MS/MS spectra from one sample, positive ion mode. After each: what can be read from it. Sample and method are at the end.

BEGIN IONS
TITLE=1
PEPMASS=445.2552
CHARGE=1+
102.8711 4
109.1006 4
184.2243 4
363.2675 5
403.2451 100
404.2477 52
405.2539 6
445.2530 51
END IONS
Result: C24H38NaO6+; most likely C24H38O6 as [M+Na]+. No structure assigned. (p = 0.96). RT = 4.1 min

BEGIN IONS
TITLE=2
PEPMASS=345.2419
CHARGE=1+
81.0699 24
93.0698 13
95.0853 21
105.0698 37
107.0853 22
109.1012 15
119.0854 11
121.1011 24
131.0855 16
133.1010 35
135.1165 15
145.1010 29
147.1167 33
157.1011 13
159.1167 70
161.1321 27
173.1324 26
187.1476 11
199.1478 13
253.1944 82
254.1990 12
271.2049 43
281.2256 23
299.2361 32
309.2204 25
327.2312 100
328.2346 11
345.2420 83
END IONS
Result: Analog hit: pregnenolone | CC(=O)C1CCC2C3CC=C4CC(O)CCC4(C)C3CCC12C | [M+H]+ | delta +27.9949 | +CO. That gives C22H32O3 ([M+H]+). The scaffold is a hypothesis. RT = 4.1 min

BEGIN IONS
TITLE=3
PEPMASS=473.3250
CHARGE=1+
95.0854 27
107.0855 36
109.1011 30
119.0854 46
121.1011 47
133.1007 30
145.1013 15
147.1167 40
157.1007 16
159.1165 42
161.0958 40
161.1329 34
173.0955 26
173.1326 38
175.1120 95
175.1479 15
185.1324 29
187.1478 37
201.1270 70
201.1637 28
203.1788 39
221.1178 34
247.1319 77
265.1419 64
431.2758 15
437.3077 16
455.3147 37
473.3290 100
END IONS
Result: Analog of Platanic acid (CC(=O)C1CCC2(C(=O)O)CCC3(C)C(CCC4C5(C)CCC(O)C(C)(C)C5CCC43C)C12); mass difference +13.9793, +O -H2. That gives C29H44O5 ([M+H]+). The scaffold is a hypothesis. RT = 4.3 min

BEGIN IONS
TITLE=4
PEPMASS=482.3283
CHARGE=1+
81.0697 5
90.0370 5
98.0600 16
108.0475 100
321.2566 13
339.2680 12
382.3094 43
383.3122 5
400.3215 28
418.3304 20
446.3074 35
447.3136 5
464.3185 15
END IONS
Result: C27H48NO4S+; most likely C27H47NO4S as [M+H]+. No structure assigned. Likely class: Steroids and steroid derivatives. (p = 0.92). RT = 4.4 min.
Candidates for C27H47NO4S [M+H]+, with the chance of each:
- 27% CC(CCC(=O)NCCS(C)=O)C1CCC2C3C(O)CC4CC(O)CCC4(C)C3CCC12C
- 11% CC(CCC(=O)NCCS(C)=O)C1CCC2C3CCC4CC(O)CCC4(C)C3CC(O)C12C
- 6% CC(CCC(=O)NCCS(C)=O)C1CCC2C3CC(O)C4CC(O)CCC4(C)C3CCC12C (in silico)
- 56% other

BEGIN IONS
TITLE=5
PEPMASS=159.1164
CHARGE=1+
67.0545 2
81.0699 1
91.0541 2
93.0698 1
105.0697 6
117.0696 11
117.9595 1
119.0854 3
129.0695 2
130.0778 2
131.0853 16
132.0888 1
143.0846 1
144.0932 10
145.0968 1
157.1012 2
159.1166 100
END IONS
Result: Ion formula C12H15+; adduct and structure open. (p = 1.00). RT = 4.5 min

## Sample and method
Species: Rattus norvegicus
Acquired on: Q Exactive
Setting: site MI
Material: cecum
Extract: 50% MeOH
Method: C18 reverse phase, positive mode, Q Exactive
Project: CMI - SEED - Cecum Metabolomics
Repository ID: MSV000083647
